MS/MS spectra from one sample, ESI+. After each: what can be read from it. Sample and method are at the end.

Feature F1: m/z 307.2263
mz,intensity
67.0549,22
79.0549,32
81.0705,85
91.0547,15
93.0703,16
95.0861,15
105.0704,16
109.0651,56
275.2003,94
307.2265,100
Composition C19H31O3+; not identified further. (p = 1.00). Elutes at 11.9 min.
Peak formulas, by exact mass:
  307.2265 precursor
  275.2003 C18H27O2+ (CH4O lost)
  109.0651 C7H9O+
  105.0704 C8H9+
  95.0861 C7H11+
  93.0703 C7H9+
  91.0547 C7H7+
  81.0705 C6H9+
  79.0549 C6H7+
  67.0549 C5H7+

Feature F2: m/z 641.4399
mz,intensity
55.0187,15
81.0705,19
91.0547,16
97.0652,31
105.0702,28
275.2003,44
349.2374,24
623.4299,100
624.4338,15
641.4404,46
Ion formula probably C39H61O7+. (p = 0.72). Elutes at 12.0 min.
Peak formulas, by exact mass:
  641.4404 precursor
  623.4299 C39H59O6+ (H2O lost)
  349.2374 C21H33O4+
  275.2003 C18H27O2+
  105.0702 C8H9+
  97.0652 C6H9O+
  91.0547 C7H7+
  81.0705 C6H9+
  55.0187 C3H3O+

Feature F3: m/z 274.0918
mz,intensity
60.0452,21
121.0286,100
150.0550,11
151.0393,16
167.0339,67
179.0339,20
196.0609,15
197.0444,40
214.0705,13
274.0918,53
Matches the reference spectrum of N-acetylneuraminate. Formula C11H19NO9, ion [M+H-2H2O]+, structure CC(=O)NC1C(O)CC(O)(C(=O)O)OC1C(O)C(O)CO. Class: Organooxygen compounds. Elutes at 11.8 min.
Peak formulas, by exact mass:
  274.0918 precursor
  214.0705 C9H12NO5+ (C2H4O2 lost)
  197.0444 C9H9O5+ (C2H7NO2 lost)
  196.0609 C9H10NO4+ (C2H6O3 lost)
  179.0339 C9H7O4+ (C2H9NO3 lost)
  167.0339 C8H7O4+
  151.0393 C8H7O3+
  150.0550 C8H8NO2+
  121.0286 C7H5O2+
  60.0452 C2H6NO+

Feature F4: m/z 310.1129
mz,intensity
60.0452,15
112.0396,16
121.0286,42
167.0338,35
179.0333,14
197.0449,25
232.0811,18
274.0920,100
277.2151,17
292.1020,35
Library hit: N-acetylneuraminate; C11H19NO9; [M+H]+; C(O)C(O)C(O)C1OC(O)(C(=O)O)CC(O)C1NC(C)=O. Alternative with the same formula: Aceneuramic acid (CC(=O)NC(C(O)CC(=O)C(=O)O)C(O)C(O)C(O)CO). Elutes at 12.4 min.
Peak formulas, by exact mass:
  274.0920 C11H16NO7+ (2 H2O lost)
  232.0811 C9H14NO6+ (C2H6O3 lost)
  197.0449 C9H9O5+
  179.0333 C9H7O4+
  167.0338 C8H7O4+
  121.0286 C7H5O2+
  112.0396 C5H6NO2+
  60.0452 C2H6NO+

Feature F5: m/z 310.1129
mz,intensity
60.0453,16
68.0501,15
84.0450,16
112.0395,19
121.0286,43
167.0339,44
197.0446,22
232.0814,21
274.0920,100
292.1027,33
Neutral formula C11H19NO9 ([M+H]+); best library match N-acetylneuraminate, SMILES CC(=O)NC1C(O)CC(O)(C(=O)O)OC1C(O)C(O)CO. The spectrum does not separate it from Aceneuramic acid (CC(=O)NC(C(O)CC(=O)C(=O)O)C(O)C(O)C(O)CO). (Organic oxygen compounds > Organooxygen compounds). Elutes at 11.5 min.
Peak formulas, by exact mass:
  292.1027 C11H18NO8+ (H2O lost)
  274.0920 C11H16NO7+ (2 H2O lost)
  232.0814 C9H14NO6+ (C2H6O3 lost)
  197.0446 C9H9O5+
  167.0339 C8H7O4+
  121.0286 C7H5O2+
  112.0395 C5H6NO2+
  84.0450 C4H6NO+
  68.0501 C4H6N+
  60.0453 C2H6NO+

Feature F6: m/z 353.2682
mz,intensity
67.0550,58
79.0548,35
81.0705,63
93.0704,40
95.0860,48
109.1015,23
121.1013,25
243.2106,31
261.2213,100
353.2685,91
Lipid MG 18:3 (C21H36O4, [M+H]+); chains and positions are not fixed. (p = 0.93). Elutes at 11.6 min.
Peak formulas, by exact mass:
  353.2685 precursor
  261.2213 C18H29O+ (C3H8O3 lost)
  243.2106 C18H27+
  121.1013 C9H13+
  109.1015 C8H13+
  95.0860 C7H11+
  93.0704 C7H9+
  81.0705 C6H9+
  79.0548 C6H7+
  67.0550 C5H7+

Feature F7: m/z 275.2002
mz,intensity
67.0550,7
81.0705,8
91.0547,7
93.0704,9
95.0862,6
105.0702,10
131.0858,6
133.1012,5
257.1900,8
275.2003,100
Composition C18H27O2+; not identified further. (p = 1.00). Elutes at 11.2 min.
Peak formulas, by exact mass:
  275.2003 precursor
  257.1900 C18H25O+ (H2O lost)
  133.1012 C10H13+
  131.0858 C10H11+
  105.0702 C8H9+
  95.0862 C7H11+
  93.0704 C7H9+
  91.0547 C7H7+
  81.0705 C6H9+
  67.0550 C5H7+

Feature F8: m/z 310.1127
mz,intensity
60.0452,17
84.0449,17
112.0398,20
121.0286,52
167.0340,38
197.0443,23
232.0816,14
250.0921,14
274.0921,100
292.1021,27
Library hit: N-acetylneuraminate; C11H19NO9; [M+H]+; C1(O)CC(O)(C(=O)O)OC(C(O)C(O)CO)C1NC(C)=O. The isomer Aceneuramic acid (CC(=O)NC(C(O)CC(=O)C(=O)O)C(O)C(O)C(O)CO) fits about as well. Elutes at 12.6 min.
Peak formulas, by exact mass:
  274.0921 C11H16NO7+ (2 H2O lost)
  250.0921 C9H16NO7+ (C2H4O2 lost)
  232.0816 C9H14NO6+ (C2H6O3 lost)
  197.0443 C9H9O5+
  167.0340 C8H7O4+
  121.0286 C7H5O2+
  112.0398 C5H6NO2+
  84.0449 C4H6NO+
  60.0452 C2H6NO+

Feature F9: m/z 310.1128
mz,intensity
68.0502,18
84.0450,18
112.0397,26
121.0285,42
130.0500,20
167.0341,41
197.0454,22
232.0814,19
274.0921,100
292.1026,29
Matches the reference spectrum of N-acetylneuraminate. Formula C11H19NO9, ion [M+H]+, structure CC(=O)NC1C(O)CC(O)(C(=O)O)OC1C(O)C(O)CO. The spectrum does not separate it from Aceneuramic acid (CC(=O)NC(C(O)CC(=O)C(=O)O)C(O)C(O)C(O)CO). Class: Organic oxygen compounds / Organooxygen compounds. Elutes at 11.9 min.
Peak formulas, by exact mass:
  292.1026 C11H18NO8+ (H2O lost)
  274.0921 C11H16NO7+ (2 H2O lost)
  232.0814 C9H14NO6+ (C2H6O3 lost)
  197.0454 C9H9O5+
  167.0341 C8H7O4+
  130.0500 C5H8NO3+
  121.0285 C7H5O2+
  112.0397 C5H6NO2+
  84.0450 C4H6NO+
  68.0502 C4H6N+

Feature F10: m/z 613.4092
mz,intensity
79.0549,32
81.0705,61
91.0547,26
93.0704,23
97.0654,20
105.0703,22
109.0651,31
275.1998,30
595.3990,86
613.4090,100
Level 4: C37H57O7+. Elutes at 11.8 min.
Peak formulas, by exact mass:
  613.4090 precursor
  595.3990 C37H55O6+ (H2O lost)
  109.0651 C7H9O+
  105.0703 C8H9+
  97.0654 C6H9O+
  93.0704 C7H9+
  91.0547 C7H7+
  81.0705 C6H9+
  79.0549 C6H7+

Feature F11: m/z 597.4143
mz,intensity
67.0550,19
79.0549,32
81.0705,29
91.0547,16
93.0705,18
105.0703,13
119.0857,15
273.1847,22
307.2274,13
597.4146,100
Ion formula probably C37H57O6+. (p = 0.81). Elutes at 12.0 min.
Peak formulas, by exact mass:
  597.4146 precursor
  307.2274 C19H31O3+
  273.1847 C18H25O2+
  119.0857 C9H11+
  105.0703 C8H9+
  93.0705 C7H9+
  91.0547 C7H7+
  81.0705 C6H9+
  79.0549 C6H7+
  67.0550 C5H7+

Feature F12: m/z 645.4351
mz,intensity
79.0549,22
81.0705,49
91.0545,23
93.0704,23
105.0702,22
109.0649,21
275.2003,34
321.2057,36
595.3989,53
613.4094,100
Ion formula probably C38H61O8+. (p = 0.78). Elutes at 11.3 min.
Peak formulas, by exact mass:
  613.4094 C37H57O7+ (CH4O lost)
  595.3989 C37H55O6+ (CH6O2 lost)
  321.2057 C19H29O4+
  275.2003 C18H27O2+
  109.0649 C7H9O+
  105.0702 C8H9+
  93.0704 C7H9+
  91.0545 C7H7+
  81.0705 C6H9+
  79.0549 C6H7+

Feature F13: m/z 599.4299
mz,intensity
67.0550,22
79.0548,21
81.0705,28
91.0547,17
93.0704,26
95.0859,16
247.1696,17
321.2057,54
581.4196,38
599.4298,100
Composition C37H59O6+; not identified further. (p = 0.97). Elutes at 12.3 min.
Peak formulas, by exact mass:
  599.4298 precursor
  581.4196 C37H57O5+ (H2O lost)
  321.2057 C19H29O4+
  247.1696 C16H23O2+
  95.0859 C7H11+
  93.0704 C7H9+
  91.0547 C7H7+
  81.0705 C6H9+
  79.0548 C6H7+
  67.0550 C5H7+

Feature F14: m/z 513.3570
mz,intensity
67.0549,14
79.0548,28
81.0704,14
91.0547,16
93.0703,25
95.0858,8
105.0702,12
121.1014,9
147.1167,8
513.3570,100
Composition C32H49O5+; not identified further. (p = 0.99). Elutes at 12.0 min.
Peak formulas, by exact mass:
  513.3570 precursor
  147.1167 C11H15+
  121.1014 C9H13+
  105.0702 C8H9+
  95.0858 C7H11+
  93.0703 C7H9+
  91.0547 C7H7+
  81.0704 C6H9+
  79.0548 C6H7+
  67.0549 C5H7+

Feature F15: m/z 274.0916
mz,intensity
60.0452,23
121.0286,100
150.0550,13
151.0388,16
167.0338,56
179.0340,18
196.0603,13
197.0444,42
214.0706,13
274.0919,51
Composition C11H16NO7+; not identified further. Class: Organooxygen compounds. (p = 1.00). Elutes at 12.6 min.
Peak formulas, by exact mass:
  274.0919 precursor
  214.0706 C9H12NO5+ (C2H4O2 lost)
  197.0444 C9H9O5+ (C2H7NO2 lost)
  196.0603 C9H10NO4+ (C2H6O3 lost)
  179.0340 C9H7O4+ (C2H9NO3 lost)
  167.0338 C8H7O4+
  151.0388 C8H7O3+
  150.0550 C8H8NO2+
  121.0286 C7H5O2+
  60.0452 C2H6NO+

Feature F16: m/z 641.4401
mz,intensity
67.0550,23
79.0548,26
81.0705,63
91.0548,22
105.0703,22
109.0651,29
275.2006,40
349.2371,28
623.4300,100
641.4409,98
Ion formula probably C39H61O7+. (p = 0.72). Elutes at 11.7 min.
Peak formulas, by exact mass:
  641.4409 precursor
  623.4300 C39H59O6+ (H2O lost)
  349.2371 C21H33O4+
  275.2006 C18H27O2+
  109.0651 C7H9O+
  105.0703 C8H9+
  91.0548 C7H7+
  81.0705 C6H9+
  79.0548 C6H7+
  67.0550 C5H7+

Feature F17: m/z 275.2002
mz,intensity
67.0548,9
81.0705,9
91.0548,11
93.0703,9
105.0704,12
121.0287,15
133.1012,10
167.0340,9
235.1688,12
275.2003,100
Composition C18H27O2+; not identified further. (p = 1.00). Elutes at 11.5 min.
Peak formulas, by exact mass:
  275.2003 precursor
  235.1688 C15H23O2+ (C3H4 lost)
  133.1012 C10H13+
  121.0287 C7H5O2+
  105.0704 C8H9+
  93.0703 C7H9+
  91.0548 C7H7+
  81.0705 C6H9+
  67.0548 C5H7+

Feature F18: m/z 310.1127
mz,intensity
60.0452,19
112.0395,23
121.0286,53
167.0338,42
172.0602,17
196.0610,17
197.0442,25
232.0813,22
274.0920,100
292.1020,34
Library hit: N-acetylneuraminate; C11H19NO9; [M+H]+; CC(=O)NC1C(O)CC(O)(C(=O)O)OC1C(O)C(O)CO. Ambiguous: Aceneuramic acid (CC(=O)NC(C(O)CC(=O)C(=O)O)C(O)C(O)C(O)CO) fits too. Elutes at 12.2 min.
Peak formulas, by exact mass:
  274.0920 C11H16NO7+ (2 H2O lost)
  232.0813 C9H14NO6+ (C2H6O3 lost)
  197.0442 C9H9O5+
  196.0610 C9H10NO4+
  172.0602 C7H10NO4+
  167.0338 C8H7O4+
  121.0286 C7H5O2+
  112.0395 C5H6NO2+
  60.0452 C2H6NO+

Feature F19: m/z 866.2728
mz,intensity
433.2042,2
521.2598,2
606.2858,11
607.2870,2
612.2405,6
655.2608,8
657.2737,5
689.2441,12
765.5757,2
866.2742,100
Unknown. Elutes at 11.8 min.

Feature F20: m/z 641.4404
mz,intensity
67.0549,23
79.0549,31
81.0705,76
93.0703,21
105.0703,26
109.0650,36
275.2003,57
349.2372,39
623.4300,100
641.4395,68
Ion formula probably C39H61O7+. (p = 0.72). Elutes at 11.1 min.
Peak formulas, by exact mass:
  641.4395 precursor
  623.4300 C39H59O6+ (H2O lost)
  349.2372 C21H33O4+
  275.2003 C18H27O2+
  109.0650 C7H9O+
  105.0703 C8H9+
  93.0703 C7H9+
  81.0705 C6H9+
  79.0549 C6H7+
  67.0549 C5H7+

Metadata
Sample: run type: pooled QC
Study: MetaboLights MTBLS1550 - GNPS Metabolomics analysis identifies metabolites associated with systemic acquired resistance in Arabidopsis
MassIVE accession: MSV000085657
